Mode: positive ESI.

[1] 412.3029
130.051 999 C5H8NO3+
148.061 864 C5H10NO4+
412.306 835 C23H42NO5+ precursor
393.294 472
375.289 234
265.247 169
155.102 150
394.263 149
97.101 148 C7H13+
295.217 146
133.090 133
357.276 120
177.110 95
394.311 94
Identity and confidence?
C23H42NO5+; most likely C23H41NO5 as [M+H]+. No structure assigned. RT 6.6 min.

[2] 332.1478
149.059 999 C9H9O2+ (piece *CCOC(=O)c1ccccc1)
150.064 122
105.034 108 C7H5O+ benzoyl
315.120 29
Best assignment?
Diethylene glycol dibenzoate, O=C(OCCOCCOC(=O)c1ccccc1)c1ccccc1; C18H18O5, [M+NH4]+. No standard was run. Class: Benzene and substituted derivatives. RT 5.4 min.
Structure candidates for C18H18O5 [M+NH4]+, most likely first: Diethylene glycol dibenzoate, O=C(OCCOCCOC(=O)c1ccccc1)c1ccccc1 97%; other 3%

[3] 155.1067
155.106 999 C9H15O2+ precursor
95.087 452 C7H11+ (C2H4O2 lost)
109.102 223 C8H13+ (CH2O2 lost)
119.086 149 C9H11+ (2 H2O lost)
137.095 135 C9H13O+ (H2O lost)
113.063 66
101.061 64 C5H9O2+ (C4H6 lost)
93.072 54 C7H9+ (C2H6O2 lost)
91.043 34
127.105 31
101.042 28
99.042 27 C5H7O2+ (C4H8 lost)
89.944 25
85.069 23
Best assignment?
The ion is C9H15O2+. RT 3.7 min.

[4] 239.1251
163.076 999 C10H11O2+ (C3H8O2 lost)
239.124 313
105.035 162 C7H5O+ (C6H14O3 lost)
105.020 133 C3H5O4+ (C10H14 lost)
159.122 98
164.084 82
125.093 66
174.880 65
97.051 64
175.150 62
182.006 50
223.094 46
217.043 45
221.117 44 C13H17O3+ (H2O lost)
Which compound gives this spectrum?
C13H19O4+; most likely C13H18O4 as [M+H]+. No structure assigned. Class: Benzene and substituted derivatives. RT 3.9 min.
Structure candidates for C13H18O4 [M+H]+, most likely first: 1-(2-hydroxypropoxy)propan-2-yl benzoate, CC(O)COCC(C)OC(=O)c1ccccc1 30%; 3-(3-hydroxypropoxy)propyl benzoate, O=C(OCCCOCCCO)c1ccccc1 12%; 2-(2-hydroxypropoxy)propyl benzoate, CC(O)COC(C)COC(=O)c1ccccc1 6%; 1-(1-hydroxypropan-2-yloxy)propan-2-yl benzoate, CC(CO)OCC(C)OC(=O)c1ccccc1 6%; 2-(1-hydroxypropan-2-yloxy)propyl benzoate, CC(CO)OC(C)COC(=O)c1ccccc1 3%; other 43%

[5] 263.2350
263.234 999 C18H31O+ precursor
245.228 366 C18H29+ (H2O lost)
95.086 94 C7H11+ (C11H20O lost)
245.192 86
97.097 63
179.175 56
149.137 48
81.069 48 C6H9+ (C12H22O lost)
151.144 46
181.155 43
161.133 42 C12H17+ (C6H14O lost)
246.224 42
189.164 38 C14H21+ (C4H10O lost)
147.115 34
Best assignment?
The ion is C18H31O+. RT 6.1 min.

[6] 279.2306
279.230 999 C18H31O2+ precursor
169.121 193 C10H17O2+ (C8H14 lost)
95.086 141 C7H11+ (C11H20O2 lost)
109.101 129 C8H13+ (C10H18O2 lost)
263.234 95
123.116 85 C9H15+ (C9H16O2 lost)
261.217 68
245.220 51
127.110 43
137.130 39
165.128 34 C11H17O+ (C7H14O lost)
97.102 34 C7H13+ (C11H18O2 lost)
209.154 29 C13H21O2+ (C5H10 lost)
195.139 28 C12H19O2+ (C6H12 lost)
Identity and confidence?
The ion is C18H31O2+. RT 6.4 min.

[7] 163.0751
163.076 999 C10H11O2+ precursor
105.032 428 C7H5O+ (C3H6O lost)
122.069 163
123.116 123
123.045 82 C7H7O2+ (C3H4 lost)
What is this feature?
The ion is C10H11O2+. Possibly formed in the source. RT 2.9 min.

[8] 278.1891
278.189 999 C20H24N+ precursor
233.131 214 C18H17+ (C2H7N lost)
191.084 97 C15H11+ (C5H13N lost)
91.054 50 C7H7+ (C13H17N lost)
234.136 47
105.071 40 C8H9+ (C12H15N lost)
205.101 40 C16H13+ (C4H11N lost)
218.109 39
178.078 30
179.086 28 C14H11+ (C6H13N lost)
203.086 25
192.085 21
117.067 21
155.084 18
Which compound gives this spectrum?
The ion is C20H24N+. Class: Dibenzocycloheptenes. RT 4.1 min.

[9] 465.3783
465.375 999 C25H53O7+ precursor
283.175 793 C12H27O7+ (C13H26 lost)
133.086 490
177.110 281
89.060 125
284.177 120
239.149 100 C10H23O6+
221.135 99
178.116 88
195.122 80 C8H19O5+
283.131 71
271.261 63 C17H35O2+ (C8H18O5 lost)
315.287 63 C19H39O3+ (C6H14O4 lost)
421.355 59 C23H49O6+ (C2H4O lost)
Identity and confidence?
C25H53O7+; most likely C25H52O7 as [M+H]+. No structure assigned. RT 6.6 min.
Structure candidates for C25H52O7 [M+H]+, most likely first: CCCCCCCCCCCCCOCCOCCOCCOCCOCCOCCO 34%; CC(C)CCCCCCCCCCOCCOCCOCCOCCOCCOCCO 13%; other 53%

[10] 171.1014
171.102 999 C9H15O3+ precursor
99.045 187 C5H7O2+ (C4H8O lost)
107.087 175 C8H11+ (CH2O2 + H2O lost)
111.046 154 C6H7O2+ (C3H8O lost)
101.025 143
93.070 62 C7H9+ (C2H6O3 lost)
125.098 57 C8H13O+ (CH2O2 lost)
125.080 31
99.009 28 C4H3O3+ (C5H12 lost)
112.049 28
153.089 27
135.082 27 C9H11O+ (2 H2O lost)
108.088 23
111.082 23
Annotation?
The ion is C9H15O3+. RT 4.1 min.

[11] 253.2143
235.203 999 C16H27O+ (H2O lost)
217.193 564 C16H25+ (2 H2O lost)
253.218 441 C16H29O2+ precursor
236.205 217
97.101 202 C7H13+ (C9H16O2 lost)
169.121 187 C10H17O2+ (C6H12 lost)
109.102 158 C8H13+ (C8H16O2 lost)
165.125 142
111.115 134 C8H15+ (C8H14O2 lost)
95.087 122 C7H11+ (C9H18O2 lost)
135.116 116 C10H15+ (C6H14O2 lost)
183.136 112 C11H19O2+ (C5H10 lost)
193.199 107
125.135 97
Which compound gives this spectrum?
The ion is C16H29O2+. RT 5.5 min.

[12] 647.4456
335.218 999 C18H32NaO4+
337.103 639
317.208 180 C18H30NaO3+
336.210 110
338.112 72
247.127 69
195.099 57 C9H16NaO3+
318.210 53
647.438 39
333.208 36
248.136 30
351.223 30
337.025 28
333.186 28
What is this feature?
The ion is C36H64NaO8+. RT 6.0 min.

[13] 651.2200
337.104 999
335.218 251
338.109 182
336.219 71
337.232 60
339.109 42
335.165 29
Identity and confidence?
The ion is C36H36NaO10+. RT 5.2 min.

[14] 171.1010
125.097 999 C8H13O+ (CH2O2 lost)
97.101 605 C7H13+ (C2H2O3 lost)
107.086 187 C8H11+ (CH2O2 + H2O lost)
171.101 108 C9H15O3+ precursor
83.085 96 C6H11+ (C3H4O3 lost)
126.101 65
135.081 64 C9H11O+ (2 H2O lost)
153.088 52
143.106 37
93.069 34
98.106 25
81.069 24
125.059 23
What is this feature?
The ion is C9H15O3+. RT 3.1 min.

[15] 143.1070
125.097 999 C8H13O+ (H2O lost)
143.107 785 C8H15O2+ precursor
97.102 439 C7H13+ (CH2O2 lost)
126.104 181
98.107 106
125.059 79
83.086 52 C6H11+ (C2H4O2 lost)
99.082 47 C6H11O+ (C2H4O lost)
107.066 47
107.082 47
96.078 43
125.028 31
Best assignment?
The ion is C8H15O2+. Class: Lactones. RT 2.7 min.

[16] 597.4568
597.454 999 C31H65O10+ precursor
133.087 309 C6H13O3+
415.254 290 C18H39O10+ (C13H26 lost)
177.112 279 C8H17O4+
315.288 181 C19H39O3+
271.264 151 C17H35O2+
221.137 139 C10H21O5+
89.061 81 C4H9O2+
353.215 79 C16H33O8+
265.164 74 C12H25O6+
316.292 59
553.405 54
595.389 48
183.214 44
What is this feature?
C31H65O10+; most likely C31H64O10 as [M+H]+. No structure assigned. Class: Organooxygen compounds. RT 6.6 min.
Structure candidates for C31H64O10 [M+H]+, most likely first: CCCCCCCCCCCCCOCCOCCOCCOCCOCCOCCOCCOCCOCCO 16%; CC(C)CCCCCCCCCCOCCOCCOCCOCCOCCOCCOCCOCCOCCO 5%; other 79%

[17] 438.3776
421.352 999 C23H49O6+ (NH3 lost)
239.148 382 C10H23O6+ (C13H29N lost)
422.356 291
133.086 173
240.147 137
377.325 88 C21H45O5+ (C2H7NO lost)
89.063 78
423.355 70
177.104 69
436.367 65
436.318 56
126.097 52
231.132 50
271.259 49
Which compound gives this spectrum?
C23H52NO6+; most likely C23H48O6 as [M+NH4]+. No structure assigned. Class: Organooxygen compounds. RT 6.9 min.
Structure candidates for C23H48O6 [M+NH4]+, most likely first: 2-[2-[2-[2-(2-tridecoxyethoxy)ethoxy]ethoxy]ethoxy]ethanol, CCCCCCCCCCCCCOCCOCCOCCOCCOCCO 37%; CCCCCCCCCCC(C)COCCOCCOCCOCCOCCO (in silico) 3%; other 60%

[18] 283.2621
265.251 999 C18H33O+ (H2O lost)
247.242 540 C18H31+ (2 H2O lost)
283.261 404 C18H35O2+ precursor
167.140 230
266.255 205
177.165 200
195.174 181 C13H23O+ (C5H12O lost)
139.113 177 C9H15O+ (C9H20O lost)
95.087 165 C7H11+ (C11H24O2 lost)
227.202 160 C14H27O2+ (C4H8 lost)
153.126 158 C10H17O+ (C8H18O lost)
199.167 154
213.181 154
85.101 152 C6H13+ (C12H22O2 lost)
Identity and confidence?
The ion is C18H35O2+. RT 7.8 min.

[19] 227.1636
227.164 999 C13H23O3+ precursor
209.152 931 C13H21O2+ (H2O lost)
127.113 421 C8H15O+ (C5H8O2 lost)
109.100 273 C8H13+ (C5H10O3 lost)
191.144 148 C13H19O+ (2 H2O lost)
151.113 142 C10H15O+ (C3H8O2 lost)
210.147 136
169.124 108
85.067 107
125.098 102 C8H13O+ (C5H10O2 lost)
167.143 83 C11H19O+ (C2H4O2 lost)
153.091 73 C9H13O2+ (C4H10O lost)
135.074 67
93.069 62 C7H9+ (C6H14O3 lost)
Best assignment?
The ion is C13H23O3+. RT 3.0 min.

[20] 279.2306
279.230 999 C18H31O2+ precursor
95.086 311 C7H11+ (C11H20O2 lost)
123.117 134 C9H15+ (C9H16O2 lost)
263.239 132
111.120 113
245.230 112
97.102 101 C7H13+ (C11H18O2 lost)
109.099 86
139.147 69 C10H19+ (C8H12O2 lost)
209.148 66
177.128 65 C12H17O+ (C6H14O lost)
137.135 63
151.142 58
261.220 52 C18H29O+ (H2O lost)
Identity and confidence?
The ion is C18H31O2+. RT 6.0 min.

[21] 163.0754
163.075 999 C10H11O2+ precursor
105.034 598 C7H5O+ (C3H6O lost)
156.999 118
105.018 81
Best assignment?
The ion is C10H11O2+. Possibly formed in the source. RT 4.7 min.

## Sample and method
Organism or sample type: Homo sapiens
Mass spectrometer: maXis
Treatment: decomposition of donor body outdoors
Material: skin swab
Clinical group: deceased
Extract: 80% methanol
Method: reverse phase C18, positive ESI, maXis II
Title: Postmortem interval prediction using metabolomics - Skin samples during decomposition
